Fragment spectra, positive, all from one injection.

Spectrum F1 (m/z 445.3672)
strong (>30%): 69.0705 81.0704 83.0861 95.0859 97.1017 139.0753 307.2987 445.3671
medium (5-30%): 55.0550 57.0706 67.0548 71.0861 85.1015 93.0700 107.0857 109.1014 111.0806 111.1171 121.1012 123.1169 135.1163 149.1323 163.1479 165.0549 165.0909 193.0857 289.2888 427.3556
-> The ion is C29H49O3+. Observed at 9.3 min.
Peaks: 445.3671 C29H49O3+ precursor; 289.2888 C21H37+; 193.0857 C11H13O3+; 165.0909 C10H13O2+; 165.0549 C9H9O3+; 163.1479 C12H19+; 149.1323 C11H17+; 139.0753 C8H11O2+; 135.1163 C10H15+; 123.1169 C9H15+; 121.1012 C9H13+; 111.1171 C8H15+; 111.0806 C7H11O+; 109.1014 C8H13+; 107.0857 C8H11+; 97.1017 C7H13+; 95.0859 C7H11+; 93.0700 C7H9+; 85.1015 C6H13+; 83.0861 C6H11+; 81.0704 C6H9+; 71.0861 C5H11+; 69.0705 C5H9+; 67.0548 C5H7+; 57.0706 C4H9+; 55.0550 C4H7+

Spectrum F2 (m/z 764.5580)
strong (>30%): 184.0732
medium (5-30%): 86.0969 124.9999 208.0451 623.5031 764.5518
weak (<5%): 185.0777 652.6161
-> Level 3: PC O-36:6 | C44H78NO7P | [M+H]+. Only the total of carbons and double bonds is known. Observed at 9.2 min.
Peaks: 184.0732 C5H15NO4P+; 124.9999 C2H6O4P+; 86.0969 C5H12N+

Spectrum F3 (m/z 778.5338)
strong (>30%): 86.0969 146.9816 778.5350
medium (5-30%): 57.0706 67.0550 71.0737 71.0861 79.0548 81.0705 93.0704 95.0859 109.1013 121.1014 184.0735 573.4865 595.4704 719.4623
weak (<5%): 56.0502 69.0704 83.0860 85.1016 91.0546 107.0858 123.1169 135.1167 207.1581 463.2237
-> The ion is C42H78NNaO8P+. Observed at 9.2 min.
Peaks: 778.5350 C42H78NNaO8P+ precursor; 719.4623 C39H69NaO8P+ (loss of C3H9N); 573.4865 C35H66NaO4+; 146.9816 C2H5NaO4P+; 121.1014 C9H13+; 109.1013 C8H13+; 107.0858 C8H11+; 95.0859 C7H11+; 93.0704 C7H9+; 86.0969 C5H12N+; 81.0705 C6H9+; 79.0548 C6H7+; 71.0861 C5H11+; 67.0550 C5H7+; 57.0706 C4H9+

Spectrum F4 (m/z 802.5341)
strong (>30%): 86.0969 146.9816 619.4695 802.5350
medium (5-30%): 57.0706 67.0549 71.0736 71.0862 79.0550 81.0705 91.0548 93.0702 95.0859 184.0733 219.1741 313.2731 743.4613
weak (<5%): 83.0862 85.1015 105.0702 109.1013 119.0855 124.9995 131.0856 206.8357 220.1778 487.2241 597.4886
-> The ion is C44H78NNaO8P+. Class: Glycerophospholipids. Observed at 8.7 min.
Peaks: 802.5350 C44H78NNaO8P+ precursor; 743.4613 C41H69NaO8P+ (loss of C3H9N); 487.2241 C25H37NaO6P+; 219.1741 C15H23O+; 146.9816 C2H5NaO4P+; 131.0856 C10H11+; 109.1013 C8H13+; 95.0859 C7H11+; 93.0702 C7H9+; 91.0548 C7H7+; 86.0969 C5H12N+; 85.1015 C6H13+; 81.0705 C6H9+; 79.0550 C6H7+; 71.0862 C5H11+; 67.0549 C5H7+; 57.0706 C4H9+

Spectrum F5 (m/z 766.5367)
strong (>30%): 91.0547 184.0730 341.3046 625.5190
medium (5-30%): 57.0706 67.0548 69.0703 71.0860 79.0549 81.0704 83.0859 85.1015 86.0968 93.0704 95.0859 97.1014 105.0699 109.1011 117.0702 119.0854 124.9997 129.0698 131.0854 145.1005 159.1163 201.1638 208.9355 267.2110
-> The ion is C43H77NO8P+. Observed at 8.7 min.
Peaks: 341.3046 C21H41O3+; 267.2110 C20H27+; 208.9355 C3NO8P+•; 201.1638 C15H21+; 184.0730 C5H15NO4P+; 131.0854 C10H11+; 129.0698 C10H9+; 124.9997 C2H6O4P+; 119.0854 C9H11+; 117.0702 C9H9+; 109.1011 C8H13+; 105.0699 C8H9+; 97.1014 C7H13+; 95.0859 C7H11+; 93.0704 C7H9+; 91.0547 C7H7+; 86.0968 C5H12N+; 85.1015 C6H13+; 83.0859 C6H11+; 81.0704 C6H9+; 79.0549 C6H7+; 71.0860 C5H11+; 69.0703 C5H9+; 67.0548 C5H7+; 57.0706 C4H9+

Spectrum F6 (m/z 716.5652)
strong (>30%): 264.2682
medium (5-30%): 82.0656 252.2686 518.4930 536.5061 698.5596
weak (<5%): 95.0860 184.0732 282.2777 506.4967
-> [M+H]+ of HexCer 34:1;O3, C40H77NO9; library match, given at the level the spectrum supports. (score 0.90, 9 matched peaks). Observed at 8.6 min.
Peaks: 698.5596 C40H76NO8+ (loss of H2O); 536.5061 C34H66NO3+; 506.4967 C33H64NO2+; 264.2682 C18H34N+; 252.2686 C17H34N+

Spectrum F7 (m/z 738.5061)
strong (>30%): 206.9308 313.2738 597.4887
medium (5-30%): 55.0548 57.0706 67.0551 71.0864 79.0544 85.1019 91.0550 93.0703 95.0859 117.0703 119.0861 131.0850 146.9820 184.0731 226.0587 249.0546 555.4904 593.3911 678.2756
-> The ion is C41H73NO8P+. Observed at 9.3 min.
Peaks: 597.4887 C39H65O4+; 555.4904 C34H68O3P+; 313.2738 C19H37O3+; 249.0546 C16H9O3+; 184.0731 C5H15NO4P+; 131.0850 C10H11+; 119.0861 C9H11+; 117.0703 C9H9+; 95.0859 C7H11+; 93.0703 C7H9+; 91.0550 C7H7+; 85.1019 C6H13+; 79.0544 C6H7+; 71.0864 C5H11+; 67.0551 C5H7+; 57.0706 C4H9+; 55.0548 C4H7+

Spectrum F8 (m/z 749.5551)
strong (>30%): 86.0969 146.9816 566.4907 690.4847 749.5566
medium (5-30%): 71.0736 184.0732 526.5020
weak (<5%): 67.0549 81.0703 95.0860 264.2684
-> C41H79N2NaO6P+; most likely C41H79N2O6P as [M+Na]+. No structure assigned. Class: Sphingolipids. Observed at 8.8 min.
Peaks: 749.5566 C41H79N2NaO6P+ precursor; 690.4847 C38H70NNaO6P+ (loss of C3H9N); 526.5020 C36H64NO+; 146.9816 C2H5NaO4P+; 86.0969 C5H12N+

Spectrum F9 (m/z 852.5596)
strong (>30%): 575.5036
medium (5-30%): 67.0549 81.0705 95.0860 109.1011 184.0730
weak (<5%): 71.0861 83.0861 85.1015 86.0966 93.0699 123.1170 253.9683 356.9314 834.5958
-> Lipid: PI 34:2 (C43H79O13P, [M+NH4]+). Observed at 9.4 min.
Peaks: 575.5036 C37H67O4+; 109.1011 C8H13+; 95.0860 C7H11+; 81.0705 C6H9+; 67.0549 C5H7+

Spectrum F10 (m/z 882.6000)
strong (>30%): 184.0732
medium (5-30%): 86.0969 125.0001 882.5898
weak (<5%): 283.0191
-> PC 44:10, C52H84NO8P, [M+H]+; phosphatidylcholine by its class-specific fragments. Observed at 8.9 min.
Peaks: 184.0732 C5H15NO4P+; 125.0001 C2H6O4P+; 86.0969 C5H12N+

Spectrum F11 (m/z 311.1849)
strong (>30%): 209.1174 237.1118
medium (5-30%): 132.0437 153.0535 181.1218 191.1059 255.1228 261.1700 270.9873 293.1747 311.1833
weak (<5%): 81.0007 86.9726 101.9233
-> C17H27O5+; most likely C17H26O5 as [M+H]+. No structure assigned. Observed at 9.5 min.
Peaks: 311.1833 C17H27O5+ precursor; 293.1747 C17H25O4+ (loss of H2O); 261.1700 C13H25O5+ (loss of C4H2); 255.1228 C13H19O5+ (loss of C4H8); 237.1118 C13H17O4+ (loss of C4H10O); 209.1174 C12H17O3+

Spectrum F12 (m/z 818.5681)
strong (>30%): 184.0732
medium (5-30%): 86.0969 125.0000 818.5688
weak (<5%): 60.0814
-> The ion is C47H81NO8P+. Observed at 8.7 min.
Peaks: 818.5688 C47H81NO8P+ precursor; 184.0732 C5H15NO4P+; 125.0000 C2H6O4P+; 86.0969 C5H12N+; 60.0814 C3H10N+

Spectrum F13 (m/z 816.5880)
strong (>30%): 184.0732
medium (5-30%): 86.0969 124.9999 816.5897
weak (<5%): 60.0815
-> [M+H]+ of PC O-40:8, C48H82NO7P (rule-based lipid annotation). Observed at 9.0 min.
Peaks: 816.5897 C48H83NO7P+ precursor; 184.0732 C5H15NO4P+; 124.9999 C2H6O4P+; 86.0969 C5H12N+

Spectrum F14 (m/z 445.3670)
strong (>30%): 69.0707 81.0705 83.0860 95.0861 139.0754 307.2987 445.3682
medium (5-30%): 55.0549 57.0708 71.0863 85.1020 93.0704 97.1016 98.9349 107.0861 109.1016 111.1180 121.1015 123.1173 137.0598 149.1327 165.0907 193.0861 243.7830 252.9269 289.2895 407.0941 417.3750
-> The ion is C29H49O3+. Observed at 9.8 min.
Chance of each structure for C29H48O3 [M+H]+: CC(=CC(=O)c1c(C)c(O)c(C)c(C)c1O)CCCC(C)CCCC(C)CCCC(C)C (6%); CC(=CCC1=C(C)C(=O)C2(C)OC2(C)C1=O)CCCC(C)CCCC(C)CCCC(C)C (3%); Cc1c(C)c2c(c(C=O)c1O)CCC(C)(CCCC(C)CCCC(C)CCCC(C)C)O2 (3%); Cc1cc2c(c(C)c1O)C(=O)CC(C)(CCCC(C)CCCC(C)CCCCC(C)C)O2 (in silico) (3%); none of these (85%)
Peaks: 445.3682 C29H49O3+ precursor; 417.3750 C28H49O2+ (loss of CO); 289.2895 C21H37+; 193.0861 C11H13O3+; 165.0907 C10H13O2+; 149.1327 C11H17+; 139.0754 C8H11O2+; 137.0598 C8H9O2+; 123.1173 C9H15+; 121.1015 C9H13+; 111.1180 C8H15+; 109.1016 C8H13+; 107.0861 C8H11+; 97.1016 C7H13+; 95.0861 C7H11+; 93.0704 C7H9+; 85.1020 C6H13+; 83.0860 C6H11+; 81.0705 C6H9+; 71.0863 C5H11+; 69.0707 C5H9+; 57.0708 C4H9+; 55.0549 C4H7+

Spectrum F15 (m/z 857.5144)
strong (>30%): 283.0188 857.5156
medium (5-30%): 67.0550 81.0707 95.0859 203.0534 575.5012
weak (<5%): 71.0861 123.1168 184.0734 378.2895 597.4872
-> C43H79NaO13P+; most likely C43H79O13P as [M+Na]+. No structure assigned. Observed at 9.4 min.
Peaks: 857.5156 C43H79NaO13P+ precursor; 575.5012 C35H68NaO4+; 283.0188 C6H13NaO9P+; 203.0534 C6H12NaO6+; 95.0859 C7H11+; 81.0707 C6H9+; 71.0861 C5H11+; 67.0550 C5H7+

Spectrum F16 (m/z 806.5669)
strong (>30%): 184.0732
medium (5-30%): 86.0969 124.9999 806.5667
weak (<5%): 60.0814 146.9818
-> Lipid PC 38:6 (C46H80NO8P, [M+H]+); chains and positions are not fixed. Observed at 9.2 min.
Peaks: 806.5667 C46H81NO8P+ precursor; 184.0732 C5H15NO4P+; 124.9999 C2H6O4P+; 86.0969 C5H12N+

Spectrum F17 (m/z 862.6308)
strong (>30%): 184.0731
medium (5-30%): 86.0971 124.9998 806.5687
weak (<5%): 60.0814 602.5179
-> [M+H]+ of PC 42:6, C50H88NO8P (rule-based lipid annotation). Observed at 9.5 min.
Peaks: 806.5687 C46H81NO8P+ (loss of C4H8); 602.5179 C38H68NO4+; 184.0731 C5H15NO4P+; 124.9998 C2H6O4P+; 86.0971 C5H12N+

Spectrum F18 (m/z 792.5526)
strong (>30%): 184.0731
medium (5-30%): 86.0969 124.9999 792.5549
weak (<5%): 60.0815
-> The ion is C45H79NO8P+. Class: Glycerophospholipids. Observed at 8.7 min.
Peaks: 792.5549 C45H79NO8P+ precursor; 184.0731 C5H15NO4P+; 124.9999 C2H6O4P+; 86.0969 C5H12N+

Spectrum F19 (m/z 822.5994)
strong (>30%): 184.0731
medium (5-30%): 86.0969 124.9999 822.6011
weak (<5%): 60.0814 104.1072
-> The ion is C47H85NO8P+. Observed at 9.5 min.
Peaks: 822.6011 C47H85NO8P+ precursor; 184.0731 C5H15NO4P+; 124.9999 C2H6O4P+; 86.0969 C5H12N+

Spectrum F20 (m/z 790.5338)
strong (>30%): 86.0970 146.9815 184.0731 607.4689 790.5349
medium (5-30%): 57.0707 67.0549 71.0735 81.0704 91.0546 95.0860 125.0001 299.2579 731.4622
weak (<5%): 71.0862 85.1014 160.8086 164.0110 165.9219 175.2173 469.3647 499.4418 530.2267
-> The ion is C43H78NNaO8P+. Observed at 9.2 min.
Peaks: 790.5349 C43H78NNaO8P+ precursor; 731.4622 C40H69NaO8P+ (loss of C3H9N); 299.2579 C18H35O3+; 146.9815 C2H5NaO4P+; 95.0860 C7H11+; 91.0546 C7H7+; 86.0970 C5H12N+; 81.0704 C6H9+; 71.0862 C5H11+; 67.0549 C5H7+; 57.0707 C4H9+

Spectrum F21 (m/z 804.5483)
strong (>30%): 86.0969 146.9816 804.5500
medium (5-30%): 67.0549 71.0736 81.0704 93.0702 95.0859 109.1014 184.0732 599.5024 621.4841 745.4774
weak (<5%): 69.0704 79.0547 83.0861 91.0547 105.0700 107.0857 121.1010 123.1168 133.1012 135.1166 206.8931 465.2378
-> The ion is C44H80NNaO8P+. Class: Glycerophospholipids. Observed at 9.0 min.
Peaks: 804.5500 C44H80NNaO8P+ precursor; 745.4774 C41H71NaO8P+ (loss of C3H9N); 465.2378 C23H39NaO6P+; 146.9816 C2H5NaO4P+; 109.1014 C8H13+; 95.0859 C7H11+; 93.0702 C7H9+; 86.0969 C5H12N+; 81.0704 C6H9+; 79.0547 C6H7+; 69.0704 C5H9+; 67.0549 C5H7+

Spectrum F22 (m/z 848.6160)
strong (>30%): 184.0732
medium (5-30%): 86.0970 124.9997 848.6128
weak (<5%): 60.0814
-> The ion is C49H87NO8P+. Observed at 9.5 min.
Peaks: 848.6128 C49H87NO8P+ precursor; 184.0732 C5H15NO4P+; 124.9997 C2H6O4P+; 86.0970 C5H12N+

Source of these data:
Organism or sample type: Homo sapiens
MS platform: Q-Exactive HF
Study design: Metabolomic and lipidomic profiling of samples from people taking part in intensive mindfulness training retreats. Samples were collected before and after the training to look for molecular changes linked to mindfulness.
This injection: treatment: after mindfulness training; time: after training
Title: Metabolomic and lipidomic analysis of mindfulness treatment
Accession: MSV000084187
